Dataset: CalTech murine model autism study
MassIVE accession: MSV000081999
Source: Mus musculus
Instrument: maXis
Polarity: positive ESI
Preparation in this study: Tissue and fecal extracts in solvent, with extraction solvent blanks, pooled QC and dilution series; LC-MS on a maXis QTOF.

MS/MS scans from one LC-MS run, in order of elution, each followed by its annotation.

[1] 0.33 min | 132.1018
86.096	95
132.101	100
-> C6H14NO2+; most likely C6H13NO2 as [M+H]+. No structure assigned.
Fragment ions: 86.096 C5H12N+ | 132.101 precursor
Possible structures for C6H13NO2 [M+H]+ (probability): 2-(propylamino)propanoic acid, CCCNC(C)C(=O)O (0.08) | Leucine, CC(C)CC(N)C(=O)O (0.08) | not listed (0.84)

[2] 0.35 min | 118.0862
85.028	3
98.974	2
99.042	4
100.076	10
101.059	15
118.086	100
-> Ion formula C5H12NO2+; adduct and structure open.
Fragment ions: 100.076 C5H10NO+ | 101.059 C5H9O2+ | 118.086 precursor

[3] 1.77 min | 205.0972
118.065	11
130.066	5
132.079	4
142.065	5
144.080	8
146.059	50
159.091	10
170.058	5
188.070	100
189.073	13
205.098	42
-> [M+H]+, C11H12N2O2, NC(Cc1c[nH]c2ccccc12)C(=O)O, Tryptophan [level 2] The spectrum does not separate it from O=C(O)CNCc1c[nH]c2ccccc12.
Fragment ions: 118.065 C8H8N+ | 130.066 C9H8N+ | 142.065 C10H8N+ | 144.080 C10H10N+ | 146.059 C9H8NO+ | 159.091 C10H11N2+ | 188.070 C11H10NO2+ | 205.098 precursor

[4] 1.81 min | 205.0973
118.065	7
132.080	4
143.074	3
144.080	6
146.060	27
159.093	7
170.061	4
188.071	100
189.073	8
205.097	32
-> Neutral formula C11H12N2O2 ([M+H]+); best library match Tryptophan, SMILES NC(Cc1c[nH]c2ccccc12)C(=O)O. The isomer O=C(O)CNCc1c[nH]c2ccccc12 fits about as well.
Fragment ions: 118.065 C8H8N+ | 132.080 C9H10N+ | 144.080 C10H10N+ | 146.060 C9H8NO+ | 188.071 C11H10NO2+ | 205.097 precursor

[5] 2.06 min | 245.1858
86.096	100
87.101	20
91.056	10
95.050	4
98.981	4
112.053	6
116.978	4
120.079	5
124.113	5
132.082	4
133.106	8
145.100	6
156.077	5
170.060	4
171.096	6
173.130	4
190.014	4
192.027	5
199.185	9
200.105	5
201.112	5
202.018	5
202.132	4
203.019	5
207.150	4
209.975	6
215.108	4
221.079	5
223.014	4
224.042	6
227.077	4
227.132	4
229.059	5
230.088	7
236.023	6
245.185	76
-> C12H25N2O3+; most likely C12H24N2O3 as [M+H]+. No structure assigned.
Fragment ions: 86.096 C5H12N+ | 95.050 C6H7O+ | 124.113 C8H14N+ | 145.100 C11H13+ | 245.185 precursor
Possible structures for C12H24N2O3 [M+H]+ (probability): Leucylleucine, CC(C)CC(N)C(=O)NC(CC(C)C)C(=O)O (0.22) | H-Leu-Ile-OH, CCC(C)C(NC(=O)C(N)CC(C)C)C(=O)O (0.09) | not listed (0.69)

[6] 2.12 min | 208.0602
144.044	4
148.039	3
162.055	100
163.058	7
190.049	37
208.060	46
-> Ion formula C10H10NO4+; adduct and structure open.
Fragment ions: 162.055 C9H8NO2+ | 190.049 C10H8NO3+ | 208.060 precursor

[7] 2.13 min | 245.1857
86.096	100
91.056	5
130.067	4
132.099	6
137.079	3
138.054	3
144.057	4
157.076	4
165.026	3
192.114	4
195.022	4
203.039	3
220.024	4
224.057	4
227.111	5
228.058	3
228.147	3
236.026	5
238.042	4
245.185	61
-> C12H25N2O3+; most likely C12H24N2O3 as [M+H]+. No structure assigned.
Fragment ions: 86.096 C5H12N+ | 245.185 precursor
Possible structures for C12H24N2O3 [M+H]+ (probability): Leucylleucine, CC(C)CC(N)C(=O)NC(CC(C)C)C(=O)O (0.11) | H-Leu-Ile-OH, CCC(C)C(NC(=O)C(N)CC(C)C)C(=O)O (0.06) | H-Ile-Leu-OH, CCC(C)C(N)C(=O)NC(CC(C)C)C(=O)O (0.05) | not listed (0.78)

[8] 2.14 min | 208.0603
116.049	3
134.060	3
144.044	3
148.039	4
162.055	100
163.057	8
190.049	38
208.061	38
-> Ion formula C10H10NO4+; adduct and structure open.
Fragment ions: 162.055 C9H8NO2+ | 190.049 C10H8NO3+ | 208.061 precursor

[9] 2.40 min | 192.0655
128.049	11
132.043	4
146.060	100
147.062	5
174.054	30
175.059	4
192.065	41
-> Ion formula C10H10NO3+; adduct and structure open. Likely class: Indoles and derivatives.
Fragment ions: 128.049 C9H6N+ | 146.060 C9H8NO+ | 174.054 C10H8NO2+ | 192.065 precursor

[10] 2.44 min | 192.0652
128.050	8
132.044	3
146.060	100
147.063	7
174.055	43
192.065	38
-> Ion formula C10H10NO3+; adduct and structure open.
Fragment ions: 128.050 C9H6N+ | 146.060 C9H8NO+ | 174.055 C10H8NO2+ | 192.065 precursor

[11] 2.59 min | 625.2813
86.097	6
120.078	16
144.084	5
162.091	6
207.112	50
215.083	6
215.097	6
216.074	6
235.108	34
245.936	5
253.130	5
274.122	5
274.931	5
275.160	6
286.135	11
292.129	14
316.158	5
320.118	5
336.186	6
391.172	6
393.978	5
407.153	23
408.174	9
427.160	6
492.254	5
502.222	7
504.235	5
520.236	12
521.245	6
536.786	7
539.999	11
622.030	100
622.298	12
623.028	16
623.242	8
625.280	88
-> Not annotated.

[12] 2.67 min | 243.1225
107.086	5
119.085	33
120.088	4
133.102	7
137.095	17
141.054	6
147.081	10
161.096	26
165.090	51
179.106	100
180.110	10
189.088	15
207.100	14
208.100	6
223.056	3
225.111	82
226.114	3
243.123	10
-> C12H19O5+; most likely C12H18O5 as [M+H]+. No structure assigned.
Fragment ions: 107.086 C8H11+ | 119.085 C9H11+ | 133.102 C10H13+ | 137.095 C9H13O+ | 141.054 C7H9O3+ | 147.081 C10H11O+ | 161.096 C11H13O+ | 165.090 C10H13O2+ | 179.106 C11H15O2+ | 207.100 C12H15O3+ | 225.111 C12H17O4+ | 243.123 precursor
Possible structures for C12H18O5 [M+H]+ (probability): O=C(O)CCC12CCCCC1(O)OC(=O)CC2 (0.10) | O=C(O)CCC1(CCC(=O)O)CCCCC1=O (0.09) | O=C(O)CCCCC1C(=O)CCC1CC(=O)O (in silico) (0.07) | CC1CCC(CC(=O)O)C(CCC(=O)O)C1=O (0.05) | 3-[3-(2-carboxyethyl)-2-oxocyclohexyl]propanoic acid, O=C(O)CCC1CCCC(CCC(=O)O)C1=O (0.04) | not listed (0.65)

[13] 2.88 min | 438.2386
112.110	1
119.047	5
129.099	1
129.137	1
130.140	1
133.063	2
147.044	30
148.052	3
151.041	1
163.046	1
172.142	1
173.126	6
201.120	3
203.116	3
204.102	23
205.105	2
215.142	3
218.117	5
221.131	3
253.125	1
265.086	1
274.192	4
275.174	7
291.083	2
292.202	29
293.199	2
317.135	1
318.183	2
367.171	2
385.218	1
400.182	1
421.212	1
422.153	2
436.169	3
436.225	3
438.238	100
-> [M+H]+ of C25H31N3O4. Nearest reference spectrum Dicoumaroyl Spermidine, O=C(C=Cc1ccc(O)cc1)NCCCCNCCCNC(=O)C=Cc1ccc(O)cc1; the fit is partial, so an isomer is as likely.
Fragment ions: 119.047 C6H5N3+• | 147.044 C9H7O2+ | 204.102 C12H14NO2+ | 274.192 C18H26O2+• | 292.202 C16H26N3O2+ | 421.212 C25H29N2O4+ | 438.238 precursor

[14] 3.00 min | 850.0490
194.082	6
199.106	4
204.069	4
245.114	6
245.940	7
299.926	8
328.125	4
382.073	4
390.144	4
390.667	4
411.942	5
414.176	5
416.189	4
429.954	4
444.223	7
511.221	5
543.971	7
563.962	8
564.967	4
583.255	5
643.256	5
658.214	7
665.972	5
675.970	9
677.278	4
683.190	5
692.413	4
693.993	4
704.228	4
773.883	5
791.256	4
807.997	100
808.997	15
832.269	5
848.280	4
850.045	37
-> No annotation.

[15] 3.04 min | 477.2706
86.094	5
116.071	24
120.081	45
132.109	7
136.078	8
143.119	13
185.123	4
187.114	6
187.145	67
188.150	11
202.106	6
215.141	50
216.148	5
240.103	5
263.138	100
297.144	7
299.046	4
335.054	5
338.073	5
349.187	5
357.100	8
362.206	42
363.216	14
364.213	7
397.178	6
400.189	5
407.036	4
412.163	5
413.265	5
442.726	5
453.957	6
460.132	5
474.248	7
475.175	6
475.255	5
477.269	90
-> C24H37N4O6+; most likely C24H36N4O6 as [M+H]+. No structure assigned. Likely class: Polypeptides.
Fragment ions: 116.071 C5H10NO2+ | 120.081 C8H10N+ | 187.145 C9H19N2O2+ | 215.141 C13H17N3+• | 216.148 C13H18N3+ | 263.138 C14H19N2O3+ | 297.144 C14H21N2O5+ | 349.187 C17H25N4O4+ | 362.206 C19H28N3O4+ | 363.216 C21H31O5+ | 477.269 precursor
Possible structures for C24H36N4O6 [M+H]+ (probability): CCC(C)C(NC(=O)C(N)C(C)O)C(=O)NC(Cc1ccccc1)C(=O)N1CCCC1C(=O)O (in silico) (0.11) | CC(C)CC(NC(=O)C(N)C(C)O)C(=O)NC(Cc1ccccc1)C(=O)N1CCCC1C(=O)O (in silico) (0.06) | not listed (0.83)

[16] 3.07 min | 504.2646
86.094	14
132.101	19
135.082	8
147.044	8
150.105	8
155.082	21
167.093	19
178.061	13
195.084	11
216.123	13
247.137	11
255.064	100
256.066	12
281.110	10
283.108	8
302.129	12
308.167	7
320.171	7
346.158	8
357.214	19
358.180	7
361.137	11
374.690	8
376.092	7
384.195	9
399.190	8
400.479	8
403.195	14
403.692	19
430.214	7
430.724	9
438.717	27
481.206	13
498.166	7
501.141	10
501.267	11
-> No confident match or formula.

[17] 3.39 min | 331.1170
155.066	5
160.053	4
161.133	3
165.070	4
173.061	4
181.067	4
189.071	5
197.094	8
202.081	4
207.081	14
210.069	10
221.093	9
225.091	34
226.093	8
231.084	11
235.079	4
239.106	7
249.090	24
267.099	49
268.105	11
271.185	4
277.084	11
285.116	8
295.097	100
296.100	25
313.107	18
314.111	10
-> Ion formula C18H19O6+; adduct and structure open. This ion alone may not settle the call.
Fragment ions: 189.071 C15H9+ | 225.091 C15H13O2+ | 239.106 C16H15O2+ | 249.090 C17H13O2+ | 295.097 C18H15O4+ | 313.107 C18H17O5+

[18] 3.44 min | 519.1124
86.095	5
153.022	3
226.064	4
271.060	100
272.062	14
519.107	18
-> Ion formula C24H23O13+; adduct and structure open.
Fragment ions: 271.060 C15H11O5+ | 519.107 precursor
